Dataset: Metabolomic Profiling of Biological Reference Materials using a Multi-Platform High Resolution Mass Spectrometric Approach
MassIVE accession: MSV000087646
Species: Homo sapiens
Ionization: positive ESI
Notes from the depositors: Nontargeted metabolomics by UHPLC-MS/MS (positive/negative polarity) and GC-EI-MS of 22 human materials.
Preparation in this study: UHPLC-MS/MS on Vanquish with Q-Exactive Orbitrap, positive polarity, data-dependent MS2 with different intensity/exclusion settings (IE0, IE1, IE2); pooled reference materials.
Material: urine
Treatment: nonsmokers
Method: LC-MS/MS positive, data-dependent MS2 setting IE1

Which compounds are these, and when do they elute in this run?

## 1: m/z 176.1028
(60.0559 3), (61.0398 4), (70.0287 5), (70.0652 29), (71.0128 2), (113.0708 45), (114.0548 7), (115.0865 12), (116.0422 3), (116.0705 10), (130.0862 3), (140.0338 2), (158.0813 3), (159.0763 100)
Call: Level 2: Citrulline | C6H13N3O3 | [M+H]+ | NC(=O)NCCCC(N)C(=O)O No standard was run, so an isomer is possible. (Carboxylic acids and derivatives). Retention time: 1.7 min.
Peak formulas, by exact mass: 70.0652 = C4H8N+ | 113.0708 = C5H9N2O+ | 114.0548 = C5H8NO2+ | 115.0865 = C5H11N2O+ | 116.0705 = C5H10NO2+ from *CCCC(N)C(=O)O | 159.0763 = C6H11N2O3+

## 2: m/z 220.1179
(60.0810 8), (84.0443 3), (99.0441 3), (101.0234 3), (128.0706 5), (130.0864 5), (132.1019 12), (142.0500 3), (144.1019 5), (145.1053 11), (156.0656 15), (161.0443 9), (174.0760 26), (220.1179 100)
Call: Ion formula C9H18NO5+; adduct and structure open. Confidence 1.00. Retention time: 1.9 min.
Peak formulas, by exact mass: 60.0810 = C3H10N+ | 84.0443 = C4H6NO+ | 99.0441 = C5H7O2+ | 101.0234 = C4H5O3+ | 128.0706 = C6H10NO2+ | 130.0864 = C6H12NO2+ | 132.1019 = C6H14NO2+ | 142.0500 = C6H8NO3+ | 144.1019 = C7H14NO2+ | 156.0656 = C7H10NO3+ | 161.0443 = C6H9O5+ | 174.0760 = C7H12NO4+ | 220.1179 = precursor

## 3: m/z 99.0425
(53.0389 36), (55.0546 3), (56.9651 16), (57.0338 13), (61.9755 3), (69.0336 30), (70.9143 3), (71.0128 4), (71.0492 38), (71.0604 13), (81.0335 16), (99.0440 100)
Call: Ion formula C5H7O2+; adduct and structure open. Confidence 0.91. Retention time: 1.7 min.
Peak formulas, by exact mass: 53.0389 = C4H5+ | 55.0546 = C4H7+ | 57.0338 = C3H5O+ | 69.0336 = C4H5O+ | 71.0128 = C3H3O2+ | 71.0492 = C4H7O+ | 81.0335 = C5H5O+ | 99.0440 = precursor

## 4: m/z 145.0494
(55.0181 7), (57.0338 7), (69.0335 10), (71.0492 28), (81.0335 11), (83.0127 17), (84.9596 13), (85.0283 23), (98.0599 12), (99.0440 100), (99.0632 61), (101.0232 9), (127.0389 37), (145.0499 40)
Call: Ion formula C6H9O4+; adduct and structure open. Confidence 1.00. Retention time: 1.9 min.
Peak formulas, by exact mass: 55.0181 = C3H3O+ | 57.0338 = C3H5O+ | 69.0335 = C4H5O+ | 71.0492 = C4H7O+ | 81.0335 = C5H5O+ | 83.0127 = C4H3O2+ | 85.0283 = C4H5O2+ | 99.0440 = C5H7O2+ | 101.0232 = C4H5O3+ | 127.0389 = C6H7O3+ | 145.0499 = precursor

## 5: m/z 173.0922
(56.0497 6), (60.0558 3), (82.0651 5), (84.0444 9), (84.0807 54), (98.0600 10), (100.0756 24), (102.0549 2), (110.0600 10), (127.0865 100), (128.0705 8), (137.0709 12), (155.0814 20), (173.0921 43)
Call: Ion formula C7H13N2O3+; adduct and structure open. Likely class: Carboxylic acids and derivatives. Confidence 1.00. Retention time: 2.0 min.
Peak formulas, by exact mass: 56.0497 = C3H6N+ | 82.0651 = C5H8N+ | 84.0444 = C4H6NO+ | 84.0807 = C5H10N+ | 98.0600 = C5H8NO+ | 100.0756 = C5H10NO+ | 110.0600 = C6H8NO+ | 127.0865 = C6H11N2O+ | 128.0705 = C6H10NO2+ | 137.0709 = C7H9N2O+ | 155.0814 = C7H11N2O2+ | 173.0921 = precursor

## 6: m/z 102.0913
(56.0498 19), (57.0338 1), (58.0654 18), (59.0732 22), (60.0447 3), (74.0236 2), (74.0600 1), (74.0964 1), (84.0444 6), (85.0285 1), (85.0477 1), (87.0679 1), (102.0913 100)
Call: Ion formula C5H12NO+; adduct and structure open. Confidence 1.00. Retention time: 1.5 min.
Peak formulas, by exact mass: 56.0498 = C3H6N+ | 58.0654 = C3H8N+ | 60.0447 = C2H6NO+ | 74.0600 = C3H8NO+ | 102.0913 = precursor

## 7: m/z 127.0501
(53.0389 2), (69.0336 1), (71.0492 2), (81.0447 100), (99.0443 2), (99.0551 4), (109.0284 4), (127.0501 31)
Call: Ion C5H7N2O2+, likely [M+H]+ of C5H6N2O2; structure open. Confidence 1.00. Retention time: 1.8 min.
Peak formulas, by exact mass: 81.0447 = C4H5N2+ | 99.0551 = C4H7N2O+ | 127.0501 = precursor
Candidates for C5H6N2O2 [M+H]+, with the chance of each: 38% 4-imidazoleacetic acid, O=C(O)Cc1cnc[nH]1 | 7% 4,5-dihydropyrimidine-4-carboxylic acid, O=C(O)C1CC=NC=N1 | 55% none of these

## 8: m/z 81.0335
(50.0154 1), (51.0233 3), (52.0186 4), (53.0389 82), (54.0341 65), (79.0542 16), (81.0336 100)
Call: Ion formula C5H5O+; adduct and structure open. Confidence 1.00. Retention time: 1.9 min.
Peak formulas, by exact mass: 53.0389 = C4H5+ | 81.0336 = precursor
Candidates, with the chance of each: 6% cyclopent-2-yn-1-one, O=C1C#CCC1 as [M+H]+ | 5% Furfuryl alcohol, OCc1ccco1 as [M+H-H2O]+ | 89% none of these

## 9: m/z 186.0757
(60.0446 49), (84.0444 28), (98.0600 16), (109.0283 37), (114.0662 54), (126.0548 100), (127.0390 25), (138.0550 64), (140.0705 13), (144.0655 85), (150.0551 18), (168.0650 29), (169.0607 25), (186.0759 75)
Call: Ion formula C8H12NO4+; adduct and structure open. Confidence 1.00. Retention time: 2.1 min.
Peak formulas, by exact mass: 60.0446 = C2H6NO+ | 84.0444 = C4H6NO+ | 98.0600 = C5H8NO+ | 109.0283 = C6H5O2+ | 126.0548 = C6H8NO2+ | 127.0390 = C6H7O3+ | 138.0550 = C7H8NO2+ | 140.0705 = C7H10NO2+ | 144.0655 = C6H10NO3+ | 150.0551 = C8H8NO2+ | 168.0650 = C8H10NO3+ | 186.0759 = precursor

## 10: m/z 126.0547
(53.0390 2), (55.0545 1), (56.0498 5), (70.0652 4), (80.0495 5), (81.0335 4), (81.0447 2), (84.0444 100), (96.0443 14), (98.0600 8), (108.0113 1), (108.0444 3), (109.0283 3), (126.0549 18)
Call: Ion formula C6H8NO2+; adduct and structure open. Confidence 1.00. Retention time: 1.9 min.
Peak formulas, by exact mass: 56.0498 = C3H6N+ | 80.0495 = C5H6N+ | 84.0444 = C4H6NO+ | 96.0443 = C5H6NO+ | 98.0600 = C5H8NO+ | 126.0549 = precursor

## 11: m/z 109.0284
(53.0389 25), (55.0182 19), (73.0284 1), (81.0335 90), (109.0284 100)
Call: Ion formula C6H5O2+; adduct and structure open. Confidence 1.00. Retention time: 1.6 min.
Peak formulas, by exact mass: 53.0389 = C4H5+ | 55.0182 = C3H3O+ | 81.0335 = C5H5O+ | 109.0284 = precursor
Candidates, with the chance of each: 27% 1,4-benzoquinone, O=C1C=CC(=O)C=C1 as [M+H]+ | 10% 5-Hydroxymethyl-2-furancarboxaldehyde, O=Cc1ccc(CO)o1 as [M+H-H2O]+ | 6% 1,2-Benzoquinone, O=C1C=CC=CC1=O as [M+H]+ | 57% none of these

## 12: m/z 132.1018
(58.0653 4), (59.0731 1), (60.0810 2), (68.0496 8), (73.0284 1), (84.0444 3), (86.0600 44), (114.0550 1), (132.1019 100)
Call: Ion formula C6H14NO2+; adduct and structure open. Confidence 0.99. Retention time: 1.6 min.
Peak formulas, by exact mass: 58.0653 = C3H8N+ | 60.0810 = C3H10N+ | 68.0496 = C4H6N+ | 84.0444 = C4H6NO+ | 86.0600 = C4H8NO+ | 132.1019 = precursor
Candidates, with the chance of each: 18% (3-hydroxy-2-oxopropyl)-trimethylazanium, C[N+](C)(C)CC(=O)CO as [M]+ | 3% Beta-alanine betaine, C[N+](C)(C)CCC(=O)[O-] as [M]+ | 79% none of these

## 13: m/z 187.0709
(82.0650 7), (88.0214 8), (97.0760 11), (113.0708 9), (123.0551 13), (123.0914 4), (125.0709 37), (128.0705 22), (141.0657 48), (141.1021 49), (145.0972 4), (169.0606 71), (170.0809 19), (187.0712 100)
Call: Ion C7H11N2O4+, likely [M+H]+ of C7H10N2O4; structure open. Confidence 0.93. Retention time: 2.0 min.
Peak formulas, by exact mass: 82.0650 = C5H8N+ | 97.0760 = C5H9N2+ | 113.0708 = C5H9N2O+ | 123.0551 = C6H7N2O+ | 125.0709 = C6H9N2O+ | 128.0705 = C6H10NO2+ | 141.0657 = C6H9N2O2+ | 169.0606 = C7H9N2O3+ | 187.0712 = precursor

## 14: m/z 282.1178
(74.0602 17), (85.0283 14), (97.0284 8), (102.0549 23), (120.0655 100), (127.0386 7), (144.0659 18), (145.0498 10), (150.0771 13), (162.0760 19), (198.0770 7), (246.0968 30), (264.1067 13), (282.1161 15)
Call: Ion C10H20NO8+, likely [M+H]+ of C10H19NO8; structure open. Confidence 0.97. Retention time: 1.6 min.
Peak formulas, by exact mass: 74.0602 = C3H8NO+ | 85.0283 = C4H5O2+ | 97.0284 = C5H5O2+ | 102.0549 = C4H8NO2+ | 120.0655 = C4H10NO3+ | 127.0386 = C6H7O3+ | 144.0659 = C6H10NO3+ | 145.0498 = C6H9O4+ | 162.0760 = C6H12NO4+ | 198.0770 = C9H12NO4+ | 246.0968 = C10H16NO6+ | 282.1161 = precursor
Candidates for C10H19NO8 [M+H]+, with the chance of each: 18% CC(O)C(NC1(CO)OC(CO)C(O)C1O)C(=O)O | 15% CC(O)C(NC1OC(CO)C(O)C(O)C1O)C(=O)O | 6% CC(OCC1OC(O)C(O)C(O)C1O)C(N)C(=O)O | 5% O-(alpha-mannosyl)-threonine, CC(OC1OC(CO)C(O)C(O)C1O)C(N)C(=O)O | 56% none of these

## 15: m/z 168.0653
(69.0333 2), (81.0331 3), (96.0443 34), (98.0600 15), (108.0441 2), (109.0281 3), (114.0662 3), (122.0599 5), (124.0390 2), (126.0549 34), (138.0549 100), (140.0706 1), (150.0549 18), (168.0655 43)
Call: Ion formula C8H10NO3+; adduct and structure open. Confidence 1.00. Retention time: 1.9 min.
Peak formulas, by exact mass: 96.0443 = C5H6NO+ | 98.0600 = C5H8NO+ | 122.0599 = C7H8NO+ | 126.0549 = C6H8NO2+ | 138.0549 = C7H8NO2+ | 150.0549 = C8H8NO2+ | 168.0655 = precursor

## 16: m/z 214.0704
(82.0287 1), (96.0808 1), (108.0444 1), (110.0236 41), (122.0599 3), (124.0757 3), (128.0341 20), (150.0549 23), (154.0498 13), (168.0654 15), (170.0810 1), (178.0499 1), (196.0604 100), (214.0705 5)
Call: Ion C9H12NO5+, likely [M+H]+ of C9H11NO5; structure open. Confidence 0.87. Retention time: 2.0 min.
Peak formulas, by exact mass: 110.0236 = C5H4NO2+ | 128.0341 = C5H6NO3+ | 150.0549 = C8H8NO2+ | 154.0498 = C7H8NO3+ | 168.0654 = C8H10NO3+ | 196.0604 = C9H10NO4+ | 214.0705 = precursor

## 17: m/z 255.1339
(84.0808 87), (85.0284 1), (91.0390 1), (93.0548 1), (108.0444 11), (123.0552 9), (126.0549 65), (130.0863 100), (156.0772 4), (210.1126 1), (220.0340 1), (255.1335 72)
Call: Ion C12H19N2O4+, likely [M+H]+ of C12H18N2O4; structure open. Likely class: Carboxylic acids and derivatives. Confidence 0.73. Retention time: 2.0 min.
Peak formulas, by exact mass: 84.0808 = C5H10N+ | 108.0444 = C6H6NO+ | 123.0552 = C6H7N2O+ | 126.0549 = C6H8NO2+ | 130.0863 = C6H12NO2+ | 255.1335 = precursor
Candidates, with the chance of each: 12% NC(CCCC[n+]1cc(O)cc(CO)c1)C(=O)O as [M]+ | 10% Pyridosine, Cc1cc(=O)c(O)cn1CCCCC(N)C(=O)O as [M+H]+ | 4% Cc1c(O)c(=O)ccn1CCCCC(N)C(=O)O as [M+H]+ | 74% none of these

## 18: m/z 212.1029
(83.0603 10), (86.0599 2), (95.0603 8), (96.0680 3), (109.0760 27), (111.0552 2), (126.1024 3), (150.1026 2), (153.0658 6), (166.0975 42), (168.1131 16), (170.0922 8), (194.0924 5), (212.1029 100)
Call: Ion formula C9H14N3O3+; adduct and structure open. Likely class: Carboxylic acids and derivatives. Confidence 1.00. Retention time: 1.6 min.
Peak formulas, by exact mass: 83.0603 = C4H7N2+ | 86.0599 = C4H8NO+ | 95.0603 = C5H7N2+ | 109.0760 = C6H9N2+ | 111.0552 = C5H7N2O+ | 126.1024 = C6H12N3+ | 153.0658 = C7H9N2O2+ | 166.0975 = C8H12N3O+ | 168.1131 = C8H14N3O+ | 170.0922 = C7H12N3O2+ | 194.0924 = C9H12N3O2+ | 212.1029 = precursor

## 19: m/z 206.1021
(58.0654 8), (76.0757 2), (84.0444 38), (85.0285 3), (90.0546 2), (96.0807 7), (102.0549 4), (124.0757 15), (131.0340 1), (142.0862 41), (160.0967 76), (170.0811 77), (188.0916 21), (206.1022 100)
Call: Ion C8H16NO5+, likely [M+H]+ of C8H15NO5; structure open. Likely class: Carboxylic acids and derivatives. Confidence 1.00. Retention time: 2.3 min.
Peak formulas, by exact mass: 58.0654 = C3H8N+ | 84.0444 = C4H6NO+ | 96.0807 = C6H10N+ | 102.0549 = C4H8NO2+ | 124.0757 = C7H10NO+ | 142.0862 = C7H12NO2+ | 160.0967 = C7H14NO3+ | 170.0811 = C8H12NO3+ | 188.0916 = C8H14NO4+ | 206.1022 = precursor

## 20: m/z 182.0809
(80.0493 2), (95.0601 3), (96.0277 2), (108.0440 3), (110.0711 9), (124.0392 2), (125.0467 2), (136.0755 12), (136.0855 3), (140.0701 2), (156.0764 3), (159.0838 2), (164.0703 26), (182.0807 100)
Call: Ion C9H12NO3+, likely [M+H]+ of C9H11NO3; structure open. Confidence 0.97. Retention time: 2.3 min.
Peak formulas, by exact mass: 80.0493 = C5H6N+ | 108.0440 = C6H6NO+ | 124.0392 = C6H6NO2+ | 136.0755 = C8H10NO+ | 140.0701 = C7H10NO2+ | 164.0703 = C9H10NO2+ | 182.0807 = precursor

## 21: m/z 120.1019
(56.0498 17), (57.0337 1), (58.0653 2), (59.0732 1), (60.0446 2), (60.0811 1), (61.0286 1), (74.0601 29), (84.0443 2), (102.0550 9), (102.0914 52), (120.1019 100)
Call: Ion formula C5H14NO2+; adduct and structure open. Confidence 0.99. Retention time: 1.5 min.
Peak formulas, by exact mass: 56.0498 = C3H6N+ | 74.0601 = C3H8NO+ | 102.0914 = C5H12NO+ | 120.1019 = precursor

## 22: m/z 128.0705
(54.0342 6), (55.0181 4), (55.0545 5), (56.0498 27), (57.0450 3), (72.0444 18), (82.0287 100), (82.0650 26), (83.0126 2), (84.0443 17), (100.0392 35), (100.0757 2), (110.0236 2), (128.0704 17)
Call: Ion formula C6H10NO2+; adduct and structure open. Confidence 1.00. Retention time: 2.3 min.
Peak formulas, by exact mass: 54.0342 = C3H4N+ | 55.0545 = C4H7+ | 56.0498 = C3H6N+ | 72.0444 = C3H6NO+ | 82.0287 = C4H4NO+ | 82.0650 = C5H8N+ | 84.0443 = C4H6NO+ | 100.0392 = C4H6NO2+ | 128.0704 = precursor

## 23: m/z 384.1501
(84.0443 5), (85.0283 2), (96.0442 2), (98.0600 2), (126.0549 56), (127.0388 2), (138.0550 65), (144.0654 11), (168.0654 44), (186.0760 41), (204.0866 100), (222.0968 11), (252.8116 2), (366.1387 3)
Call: Gal.beta.1-4GlcNAc, CC(=O)NC1C(O)OC(CO)C(OC2OC(CO)C(O)C(O)C2O)C1O or a close isomer (C14H25NO11, [M+H]+). Likely class: Organooxygen compounds. Confidence 1.00. Retention time: 2.0 min.
Peak formulas, by exact mass: 84.0443 = C4H6NO+ | 126.0549 = C6H8NO2+ | 138.0550 = C7H8NO2+ | 144.0654 = C6H10NO3+ | 168.0654 = C8H10NO3+ | 186.0760 = C8H12NO4+ | 204.0866 = C8H14NO5+ | 222.0968 = C8H16NO6+
Candidates for C14H25NO11 [M+H]+, with the chance of each: 28% Gal.beta.1-4GlcNAc, CC(=O)NC1C(O)OC(CO)C(OC2OC(CO)C(O)C(O)C2O)C1O | 14% Glycan Lacto-N-biose, CC(=O)NC1C(O)OC(CO)C(O)C1OC1OC(CO)C(O)C(O)C1O | 7% beta-Galp-(1->6)-GlcNAcp, CC(=O)NC1C(O)OC(COC2OC(CO)C(O)C(O)C2O)C(O)C1O | 3% beta-GalpNAc-(1->2)-Galp, CC(=O)NC1C(OC2C(O)OC(CO)C(O)C2O)OC(CO)C(O)C1O | 48% none of these

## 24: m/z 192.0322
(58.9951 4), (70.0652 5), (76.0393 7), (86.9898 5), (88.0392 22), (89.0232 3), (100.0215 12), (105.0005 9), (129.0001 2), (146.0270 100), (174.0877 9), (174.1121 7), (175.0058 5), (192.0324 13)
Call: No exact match. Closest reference: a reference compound, CC(NC(CS)C(=O)O)C(=O)O ([M+H]+ 194.0482), shifted by -2.0157 (-H2). Ion C6H10NO4S+, neutral C6H9NO4S. Most simply two fewer hydrogens (one more ring or double bond), position undetermined. Treat the relationship as a lead only. Retention time: 2.2 min.
Peak formulas, by exact mass: 58.9951 = C2H3S+ | 86.9898 = C3H3OS+ | 88.0392 = C3H6NO2+ | 100.0215 = C4H6NS+ | 105.0005 = C3H5O2S+ | 129.0001 = C5H5O2S+ | 146.0270 = C5H8NO2S+ | 192.0324 = precursor

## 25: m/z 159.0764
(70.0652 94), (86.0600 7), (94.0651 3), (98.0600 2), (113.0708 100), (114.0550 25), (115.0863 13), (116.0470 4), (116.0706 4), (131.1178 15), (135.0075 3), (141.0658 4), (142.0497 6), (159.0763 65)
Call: Ion formula C6H11N2O3+; adduct and structure open. Likely class: Carboxylic acids and derivatives. Confidence 1.00. Retention time: 1.7 min.
Peak formulas, by exact mass: 70.0652 = C4H8N+ | 86.0600 = C4H8NO+ | 113.0708 = C5H9N2O+ | 114.0550 = C5H8NO2+ | 115.0863 = C5H11N2O+ | 116.0706 = C5H10NO2+ | 142.0497 = C6H8NO3+ | 159.0763 = precursor
